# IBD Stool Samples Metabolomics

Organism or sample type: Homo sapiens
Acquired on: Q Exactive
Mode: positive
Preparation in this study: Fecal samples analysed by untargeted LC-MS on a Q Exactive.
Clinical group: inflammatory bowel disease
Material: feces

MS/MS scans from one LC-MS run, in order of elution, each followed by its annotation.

Scan(id="F1", z="1+", rt_s=138, prec_mz=475.2399, data=[(86.0966,999,"C5H12N+"),(247.1291,265,"C10H19N2O5+"),(362.1550,213,"C14H24N3O8+ loss of C6H11NO"),(201.1242,195,"C9H17N2O3+"),(132.1022,163,"C6H14NO2+"),(475.2402,155,"C20H35N4O9+ (precursor)"),(344.1450,140,"C14H22N3O7+ loss of C6H13NO2"),(229.1183,111,"C10H17N2O4+"),(70.0291,98,"C3H4NO+"),(231.0612,83,"C8H11N2O6+"),(298.1399,80,"C13H20N3O5+ loss of C7H15NO4"),(69.0702,75,"C5H9+"),(88.0394,73,"C3H6NO2+"),(90.9768,72),(185.0565,68,"C7H9N2O4+"),(89.0597,66,"C4H9O2+"),(183.1137,65,"C9H15N2O2+"),(396.9829,50),(374.1135,48),(202.1275,47),(263.1013,45),(230.1217,44),(153.1181,42),(195.9676,41),(163.0714,41,"C5H11N2O4+"),(91.8906,41),(85.9829,40),(72.0810,35)])
Interpretation: Likely formula C20H34N4O9 ([M+H]+, ion C20H35N4O9+). Confidence 0.95.

Scan(id="F2", z="1+", rt_s=146, prec_mz=302.1500, data=[(159.0919,999,"C10H11N2+ loss of C6H9NO3"),(285.1237,540,"C16H17N2O3+ loss of NH3"),(170.0604,387,"C11H8NO+ loss of C5H12N2O2"),(114.0552,277),(239.0002,237),(132.0813,205,"C9H10N+ loss of C7H10N2O3"),(116.0708,204),(70.0655,201),(143.1184,196),(144.0812,186,"C10H10N+ loss of C6H10N2O3"),(130.0657,152),(160.0953,141),(86.0966,113),(302.1505,108,"C16H20N3O3+ (precursor)"),(257.1288,87,"C15H17N2O2+ loss of CH3NO"),(286.1272,84),(125.0712,67),(172.0758,55),(280.1585,52),(218.0643,49),(138.8450,47),(57.0563,46),(221.9716,43),(53.9119,41),(57.9640,40),(68.0550,39),(54.9422,37)])
Interpretation: [M+H]+ of C16H19N3O3. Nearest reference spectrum trp-pro, NC(Cc1c[nH]c2ccccc12)C(=O)N1CCCC1C(=O)O; the fit is partial, so an isomer is as likely.

Scan(id="F3", z="1+", rt_s=148, prec_mz=266.1026, data=[(130.0502,999,"C5H8NO3+ loss of C8H8O2"),(148.0607,310,"C5H10NO4+ loss of C8H6O"),(91.0543,266,"C7H7+ benzyl/tropylium"),(102.0551,247,"C4H8NO2+ loss of C9H8O3"),(84.0446,244,"C4H6NO+ loss of C9H10O4"),(131.0542,42),(163.1990,37),(136.0764,37),(220.0973,34,"C12H14NO3+ loss of CH2O2"),(122.9220,33),(229.9184,32),(73.0286,32),(258.2419,31),(64.0853,29),(83.9352,29),(90.9655,29),(67.0838,24)])
Interpretation: Level 2: N-Phenylacetylglutamic acid | C13H15NO5 | [M+H]+ | O=C(O)CCC(NC(=O)Cc1ccccc1)C(=O)O

Scan(id="F4", z="1+", rt_s=150, prec_mz=444.2823, data=[(186.1243,999,"C8H16N3O2+"),(86.0965,604,"C5H12N+"),(72.0811,442,"C4H10N+"),(214.1191,336,"C9H16N3O3+"),(231.1702,196,"C11H23N2O3+"),(327.2037,190,"C15H27N4O4+ loss of C5H11NO2"),(169.0977,126,"C8H13N2O2+"),(187.1276,115),(103.0392,110,"C4H7O3+"),(127.0869,105,"C6H11N2O+"),(193.8730,97),(213.1603,85,"C11H21N2O2+"),(141.1026,82,"C7H13N2O+"),(89.0598,82,"C4H9O2+"),(409.0682,78),(292.8640,78),(127.1076,68),(92.9976,67),(116.1195,64),(93.9544,62),(160.0861,62),(153.9487,61)])
Interpretation: Likely formula C20H37N5O6 ([M+H]+, ion C20H38N5O6+). Confidence 0.97.
Candidates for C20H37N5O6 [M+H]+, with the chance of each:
  CC(C)CC(NC(=O)C(NC(=O)C(N)CC(N)=O)C(C)C)C(=O)NC(C(=O)O)C(C)C (in silico), p=0.10
  none of these, p=0.90

Scan(id="F5", z="1+", rt_s=154, prec_mz=445.2662, data=[(86.0965,999,"C5H12N+"),(187.1080,679,"C8H15N2O3+"),(215.1028,370,"C9H15N2O4+"),(231.1705,328,"C11H23N2O3+"),(91.8893,140),(72.0810,127,"C4H10N+"),(416.4201,72),(205.0656,68,"C15H9O+"),(145.1279,65),(189.2092,65),(407.3405,64),(78.9547,62),(321.6783,60)])
Interpretation: Likely formula C20H36N4O7 ([M+H]+, ion C20H37N4O7+). Class: Polypeptides. Confidence 0.96.
Candidates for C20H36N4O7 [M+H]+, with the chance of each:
  CC(C)CC(NC(=O)C(NC(=O)C(N)CC(=O)O)C(C)C)C(=O)NC(C(=O)O)C(C)C (in silico), p=0.16
  CCC(C)C(NC(=O)C(NC(=O)C(N)CC(=O)O)C(C)C)C(=O)NC(C(=O)O)C(C)C (in silico), p=0.03
  none of these, p=0.81
